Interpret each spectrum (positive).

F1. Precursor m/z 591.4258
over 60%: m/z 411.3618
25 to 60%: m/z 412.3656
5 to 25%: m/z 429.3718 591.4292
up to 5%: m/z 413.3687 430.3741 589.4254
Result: C35H59O7+; most likely C35H58O7 as [M+H]+. No structure assigned. (p = 0.95). Elutes at 7.1 min.
Peak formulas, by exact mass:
- 429.3718 C29H49O2+
- 411.3618 C29H47O+
Possible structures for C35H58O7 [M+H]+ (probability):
- CCC(CCC(C)C1CCC2C3C(=O)C=C4CC(OC5OC(CO)C(O)C(O)C5O)CCC4(C)C3CCC12C)C(C)C: 47%
- other: 53%

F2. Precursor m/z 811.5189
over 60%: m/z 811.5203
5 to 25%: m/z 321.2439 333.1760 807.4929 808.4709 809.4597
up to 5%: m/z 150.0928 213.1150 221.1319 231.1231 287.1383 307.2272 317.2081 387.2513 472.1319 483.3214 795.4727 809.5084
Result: Unassigned. Elutes at 6.1 min.

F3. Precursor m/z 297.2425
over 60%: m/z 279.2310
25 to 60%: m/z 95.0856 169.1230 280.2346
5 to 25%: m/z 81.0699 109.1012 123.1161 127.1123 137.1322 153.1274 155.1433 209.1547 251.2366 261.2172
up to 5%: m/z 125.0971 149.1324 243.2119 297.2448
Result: Composition C18H33O3+; not identified further. (p = 1.00). Elutes at 6.1 min.
Peak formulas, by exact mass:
- 297.2448 C18H33O3+ (precursor)
- 279.2310 C18H31O2+
- 251.2366 C17H31O+
- 169.1230 C10H17O2+
- 155.1433 C10H19O+
- 153.1274 C10H17O+
- 149.1324 C11H17+
- 137.1322 C10H17+
- 127.1123 C8H15O+
- 123.1161 C9H15+
- 109.1012 C8H13+
- 95.0856 C7H11+
- 81.0699 C6H9+

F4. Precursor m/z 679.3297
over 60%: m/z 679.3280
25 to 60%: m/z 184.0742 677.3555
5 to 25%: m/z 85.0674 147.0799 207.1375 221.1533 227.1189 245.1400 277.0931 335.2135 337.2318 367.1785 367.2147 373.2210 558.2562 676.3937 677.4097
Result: No confident match or formula. Elutes at 5.2 min.

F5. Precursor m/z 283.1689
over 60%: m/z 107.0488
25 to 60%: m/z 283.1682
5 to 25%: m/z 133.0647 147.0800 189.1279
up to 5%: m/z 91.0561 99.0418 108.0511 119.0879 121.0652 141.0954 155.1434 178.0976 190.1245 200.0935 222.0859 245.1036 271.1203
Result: Composition C19H23O2+; not identified further. (p = 1.00). Elutes at 4.2 min.
Peak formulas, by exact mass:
- 283.1682 C19H23O2+ (precursor)
- 189.1279 C13H17O+
- 147.0800 C10H11O+
- 133.0647 C9H9O+
- 107.0488 C7H7O+
Possible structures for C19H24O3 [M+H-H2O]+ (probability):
- Centrolobol, Oc1ccc(CCCCC(O)CCc2ccc(O)cc2)cc1: 10%
- other: 90%

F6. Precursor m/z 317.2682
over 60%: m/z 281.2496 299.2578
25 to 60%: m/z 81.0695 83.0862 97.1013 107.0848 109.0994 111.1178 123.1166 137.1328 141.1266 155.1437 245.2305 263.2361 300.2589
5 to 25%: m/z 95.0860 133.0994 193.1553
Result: Composition C18H37O4+; not identified further. Likely class: Fatty Acyls. (p = 1.00). Elutes at 5.4 min.
Peak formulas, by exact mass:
- 299.2578 C18H35O3+
- 263.2361 C18H31O+
- 155.1437 C10H19O+
- 141.1266 C9H17O+
- 137.1328 C10H17+
- 123.1166 C9H15+
- 107.0848 C8H11+
- 97.1013 C7H13+
- 95.0860 C7H11+
- 83.0862 C6H11+
- 81.0695 C6H9+

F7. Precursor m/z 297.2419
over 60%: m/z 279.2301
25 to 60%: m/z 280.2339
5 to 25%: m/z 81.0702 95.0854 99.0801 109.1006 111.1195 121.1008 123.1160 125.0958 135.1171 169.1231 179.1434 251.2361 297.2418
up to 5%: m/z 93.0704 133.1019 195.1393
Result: Composition C18H33O3+; not identified further. (p = 1.00). Elutes at 6.1 min.
Peak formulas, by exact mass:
- 297.2418 C18H33O3+ (precursor)
- 279.2301 C18H31O2+
- 251.2361 C17H31O+
- 179.1434 C12H19O+
- 135.1171 C10H15+
- 125.0958 C8H13O+
- 123.1160 C9H15+
- 121.1008 C9H13+
- 109.1006 C8H13+
- 99.0801 C6H11O+
- 95.0854 C7H11+
- 93.0704 C7H9+
- 81.0702 C6H9+

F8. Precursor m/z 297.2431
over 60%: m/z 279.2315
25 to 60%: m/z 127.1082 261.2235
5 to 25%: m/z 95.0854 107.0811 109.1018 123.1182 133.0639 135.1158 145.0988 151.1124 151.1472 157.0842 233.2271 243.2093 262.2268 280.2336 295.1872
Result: Composition C18H33O3+; not identified further. (p = 0.99). Elutes at 4.8 min.
Peak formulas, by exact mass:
- 279.2315 C18H31O2+
- 243.2093 C18H27+
- 151.1472 C11H19+
- 151.1124 C10H15O+
- 135.1158 C10H15+
- 133.0639 C9H9O+
- 109.1018 C8H13+
- 95.0854 C7H11+

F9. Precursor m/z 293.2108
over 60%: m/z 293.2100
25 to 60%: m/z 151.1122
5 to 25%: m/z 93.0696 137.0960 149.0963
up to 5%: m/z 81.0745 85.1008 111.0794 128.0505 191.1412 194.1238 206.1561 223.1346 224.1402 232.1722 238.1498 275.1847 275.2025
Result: Composition C18H29O3+; not identified further. (p = 0.98). Elutes at 5.5 min.
Peak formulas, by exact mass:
- 293.2100 C18H29O3+ (precursor)
- 224.1402 C13H20O3+•
- 151.1122 C10H15O+
- 149.0963 C10H13O+
- 137.0960 C9H13O+
- 111.0794 C7H11O+
- 93.0696 C7H9+
- 85.1008 C6H13+
Possible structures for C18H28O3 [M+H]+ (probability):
- Mueggelone, CCC=CCC1OC1C=CC1CCCCCCCC(=O)O1: 14%
- CC(=CC=O)COC1(C)C(C)=C(C(C)C)C(=O)CC1(C)C: 4%
- 12,13(S)-EOTrE, CCC=CCC1OC1=CC=CCCCCCCCC(=O)O: 3%
- other: 79%

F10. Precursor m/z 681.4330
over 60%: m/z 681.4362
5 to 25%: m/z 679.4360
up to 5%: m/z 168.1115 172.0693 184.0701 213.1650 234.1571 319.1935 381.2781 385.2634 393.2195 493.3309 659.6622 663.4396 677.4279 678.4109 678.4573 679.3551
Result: Unknown. Elutes at 6.5 min.

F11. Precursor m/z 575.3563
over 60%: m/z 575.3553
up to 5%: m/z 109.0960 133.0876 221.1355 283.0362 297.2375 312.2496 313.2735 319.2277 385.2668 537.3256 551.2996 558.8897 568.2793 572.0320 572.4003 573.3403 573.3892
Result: No annotation. Elutes at 6.3 min.
